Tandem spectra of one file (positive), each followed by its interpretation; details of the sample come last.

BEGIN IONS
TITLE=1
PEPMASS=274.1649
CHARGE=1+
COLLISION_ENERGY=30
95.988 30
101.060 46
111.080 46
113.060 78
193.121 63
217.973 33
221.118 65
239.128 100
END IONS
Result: C13H24NO5+; most likely C13H20O5 as [M+NH4]+. No structure assigned. Eluted at 29.8 min.
Assigned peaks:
  101.060 C5H9O2+
  111.080 C7H11O+
  113.060 C6H9O2+
  193.121 C12H17O2+ (CH7NO3 lost)
  221.118 C13H17O3+ (2 H2O + NH3 lost)
  239.128 C13H19O4+ (H2O + NH3 lost)

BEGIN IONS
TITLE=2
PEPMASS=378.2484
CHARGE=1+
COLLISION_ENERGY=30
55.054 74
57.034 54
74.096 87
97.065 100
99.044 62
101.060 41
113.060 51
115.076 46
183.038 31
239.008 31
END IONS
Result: The ion is C18H36NO7+. Eluted at 30.0 min.
Assigned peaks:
  55.054 C4H7+
  57.034 C3H5O+
  97.065 C6H9O+
  99.044 C5H7O2+
  101.060 C5H9O2+
  113.060 C6H9O2+
  115.076 C6H11O2+

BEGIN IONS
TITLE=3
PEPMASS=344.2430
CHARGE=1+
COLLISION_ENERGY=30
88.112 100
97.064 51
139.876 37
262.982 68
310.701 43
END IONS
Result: The ion is C18H34NO5+. Eluted at 29.9 min.
Assigned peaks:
  88.112 C5H14N+
  97.064 C6H9O+

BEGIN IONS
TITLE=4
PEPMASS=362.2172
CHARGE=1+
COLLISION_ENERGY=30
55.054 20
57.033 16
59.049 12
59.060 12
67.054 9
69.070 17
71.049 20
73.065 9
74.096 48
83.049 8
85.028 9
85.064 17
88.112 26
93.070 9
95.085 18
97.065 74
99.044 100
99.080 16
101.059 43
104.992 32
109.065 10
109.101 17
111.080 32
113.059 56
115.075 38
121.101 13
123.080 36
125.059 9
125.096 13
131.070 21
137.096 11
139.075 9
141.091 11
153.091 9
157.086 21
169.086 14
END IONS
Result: The ion is C17H32NO7+. Eluted at 29.9 min.
Assigned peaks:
  55.054 C4H7+
  57.033 C3H5O+
  59.049 C3H7O+
  67.054 C5H7+
  69.070 C5H9+
  71.049 C4H7O+
  73.065 C4H9O+
  83.049 C5H7O+
  85.028 C4H5O2+
  85.064 C5H9O+
  93.070 C7H9+
  95.085 C7H11+
  97.065 C6H9O+
  99.044 C5H7O2+
  99.080 C6H11O+
  101.059 C5H9O2+
  109.065 C7H9O+
  109.101 C8H13+
  111.080 C7H11O+
  113.059 C6H9O2+
  115.075 C6H11O2+
  121.101 C9H13+
  123.080 C8H11O+
  125.059 C7H9O2+
  125.096 C8H13O+
  131.070 C6H11O3+
  137.096 C9H13O+
  139.075 C8H11O2+
  141.091 C8H13O2+
  153.091 C9H13O2+
  157.086 C8H13O3+
  169.086 C9H13O3+

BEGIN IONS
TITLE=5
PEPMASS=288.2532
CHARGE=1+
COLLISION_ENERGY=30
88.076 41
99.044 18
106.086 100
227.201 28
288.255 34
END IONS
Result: [M+H]+ of C16H33NO3: Lauryl diethanolamide, CCCCCCCCCCCC(=O)N(CCO)CCO, or an isomer much like it. Class: Fatty Acyls. Eluted at 30.0 min.
Ranked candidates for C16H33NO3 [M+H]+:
  Lauryl diethanolamide, CCCCCCCCCCCC(=O)N(CCO)CCO: 0.16
  other: 0.84
Assigned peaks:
  88.076 C4H10NO+
  99.044 C5H7O2+
  106.086 C4H12NO2+
  227.201 C14H27O2+ (C2H7NO lost)
  288.255 C16H34NO3+ precursor

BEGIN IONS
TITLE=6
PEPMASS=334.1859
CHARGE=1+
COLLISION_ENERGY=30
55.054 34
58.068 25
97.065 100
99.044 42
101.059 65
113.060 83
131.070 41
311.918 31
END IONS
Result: The ion is C15H28NO7+. Eluted at 30.0 min.
Assigned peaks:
  55.054 C4H7+
  97.065 C6H9O+
  99.044 C5H7O2+
  101.059 C5H9O2+
  113.060 C6H9O2+
  131.070 C6H11O3+

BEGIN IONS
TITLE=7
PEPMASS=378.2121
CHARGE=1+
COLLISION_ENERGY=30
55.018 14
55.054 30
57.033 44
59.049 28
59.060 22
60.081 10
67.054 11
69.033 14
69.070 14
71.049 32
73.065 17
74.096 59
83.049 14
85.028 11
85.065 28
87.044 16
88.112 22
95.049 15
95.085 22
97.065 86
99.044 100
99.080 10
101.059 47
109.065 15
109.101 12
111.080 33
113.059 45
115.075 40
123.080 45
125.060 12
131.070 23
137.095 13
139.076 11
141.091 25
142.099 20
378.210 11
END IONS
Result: The ion is C17H32NO8+. Eluted at 29.9 min.
Assigned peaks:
  55.018 C3H3O+
  55.054 C4H7+
  57.033 C3H5O+
  59.049 C3H7O+
  67.054 C5H7+
  69.033 C4H5O+
  69.070 C5H9+
  71.049 C4H7O+
  73.065 C4H9O+
  83.049 C5H7O+
  85.028 C4H5O2+
  85.065 C5H9O+
  87.044 C4H7O2+
  95.049 C6H7O+
  95.085 C7H11+
  97.065 C6H9O+
  99.044 C5H7O2+
  99.080 C6H11O+
  101.059 C5H9O2+
  109.065 C7H9O+
  109.101 C8H13+
  111.080 C7H11O+
  113.059 C6H9O2+
  115.075 C6H11O2+
  123.080 C8H11O+
  125.060 C7H9O2+
  131.070 C6H11O3+
  137.095 C9H13O+
  139.076 C8H11O2+
  141.091 C8H13O2+
  378.210 C17H32NO8+ precursor

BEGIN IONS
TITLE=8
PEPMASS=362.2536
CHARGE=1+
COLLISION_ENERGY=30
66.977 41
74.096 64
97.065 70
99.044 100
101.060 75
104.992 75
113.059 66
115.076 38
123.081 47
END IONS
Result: The ion is C18H36NO6+. Eluted at 30.0 min.
Assigned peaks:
  74.096 C4H12N+
  97.065 C6H9O+
  99.044 C5H7O2+
  101.060 C5H9O2+
  113.059 C6H9O2+
  115.076 C6H11O2+
  123.081 C8H11O+

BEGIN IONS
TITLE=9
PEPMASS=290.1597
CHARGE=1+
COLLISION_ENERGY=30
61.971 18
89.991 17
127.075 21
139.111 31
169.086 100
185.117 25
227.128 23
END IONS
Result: C13H24NO6+; most likely C13H20O6 as [M+NH4]+. No structure assigned. Eluted at 30.0 min.
Assigned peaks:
  127.075 C7H11O2+
  139.111 C9H15O+
  169.086 C9H13O3+
  185.117 C10H17O3+
  227.128 C12H19O4+ (CH5NO2 lost)

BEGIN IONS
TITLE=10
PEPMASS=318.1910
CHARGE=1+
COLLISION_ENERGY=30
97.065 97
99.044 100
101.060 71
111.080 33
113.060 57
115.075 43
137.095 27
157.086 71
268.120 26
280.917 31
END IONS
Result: C15H28NO6+; most likely C15H24O6 as [M+NH4]+. No structure assigned. Eluted at 29.9 min.
Assigned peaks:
  97.065 C6H9O+
  99.044 C5H7O2+
  101.060 C5H9O2+
  111.080 C7H11O+
  113.060 C6H9O2+
  115.075 C6H11O2+
  157.086 C8H13O3+

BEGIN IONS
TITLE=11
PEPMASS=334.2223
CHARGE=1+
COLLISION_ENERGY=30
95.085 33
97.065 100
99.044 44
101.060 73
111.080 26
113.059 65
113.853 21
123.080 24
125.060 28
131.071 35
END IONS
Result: The ion is C16H32NO6+. Eluted at 29.8 min.
Assigned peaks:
  95.085 C7H11+
  97.065 C6H9O+
  99.044 C5H7O2+
  101.060 C5H9O2+
  111.080 C7H11O+
  113.059 C6H9O2+
  123.080 C8H11O+
  125.060 C7H9O2+
  131.071 C6H11O3+

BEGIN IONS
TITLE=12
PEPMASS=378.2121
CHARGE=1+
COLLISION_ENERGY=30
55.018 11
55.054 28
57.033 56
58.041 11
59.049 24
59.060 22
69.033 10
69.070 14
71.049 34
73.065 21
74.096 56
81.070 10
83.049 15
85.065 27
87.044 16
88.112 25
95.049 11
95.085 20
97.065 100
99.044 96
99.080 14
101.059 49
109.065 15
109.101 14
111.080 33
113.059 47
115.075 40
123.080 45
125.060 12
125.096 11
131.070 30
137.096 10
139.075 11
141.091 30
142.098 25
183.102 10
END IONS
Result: The ion is C17H32NO8+. Eluted at 30.0 min.
Assigned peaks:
  55.018 C3H3O+
  55.054 C4H7+
  57.033 C3H5O+
  59.049 C3H7O+
  69.033 C4H5O+
  69.070 C5H9+
  71.049 C4H7O+
  73.065 C4H9O+
  81.070 C6H9+
  83.049 C5H7O+
  85.065 C5H9O+
  87.044 C4H7O2+
  95.049 C6H7O+
  95.085 C7H11+
  97.065 C6H9O+
  99.044 C5H7O2+
  99.080 C6H11O+
  101.059 C5H9O2+
  109.065 C7H9O+
  109.101 C8H13+
  111.080 C7H11O+
  113.059 C6H9O2+
  115.075 C6H11O2+
  123.080 C8H11O+
  125.060 C7H9O2+
  125.096 C8H13O+
  131.070 C6H11O3+
  137.096 C9H13O+
  139.075 C8H11O2+
  141.091 C8H13O2+
  183.102 C10H15O3+

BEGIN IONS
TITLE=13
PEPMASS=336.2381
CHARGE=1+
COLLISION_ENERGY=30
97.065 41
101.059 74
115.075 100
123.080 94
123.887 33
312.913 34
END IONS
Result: The ion is C16H34NO6+. Eluted at 29.8 min.
Assigned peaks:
  97.065 C6H9O+
  101.059 C5H9O2+
  115.075 C6H11O2+
  123.080 C8H11O+

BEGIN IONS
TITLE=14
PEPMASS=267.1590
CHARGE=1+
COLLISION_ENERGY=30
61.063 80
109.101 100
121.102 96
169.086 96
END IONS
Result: The ion is C15H23O4+. Eluted at 29.9 min.
Assigned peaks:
  109.101 C8H13+
  121.102 C9H13+
  169.086 C9H13O3+ (C6H10O lost)

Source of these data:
Organism: Caenorhabditis elegans
MS platform: Thermo Orbitrap ID-X Tribrid
Genotype: osm-8(dr170) mutant
Method: positive mode lipidomics, C18
Material: whole worms (day 1 adults)
Medium: NGM plates with OP50, 51 mM NaCl
Time: day 1 adult
Sample metadata: sample source: C.Elegans tissue
Study: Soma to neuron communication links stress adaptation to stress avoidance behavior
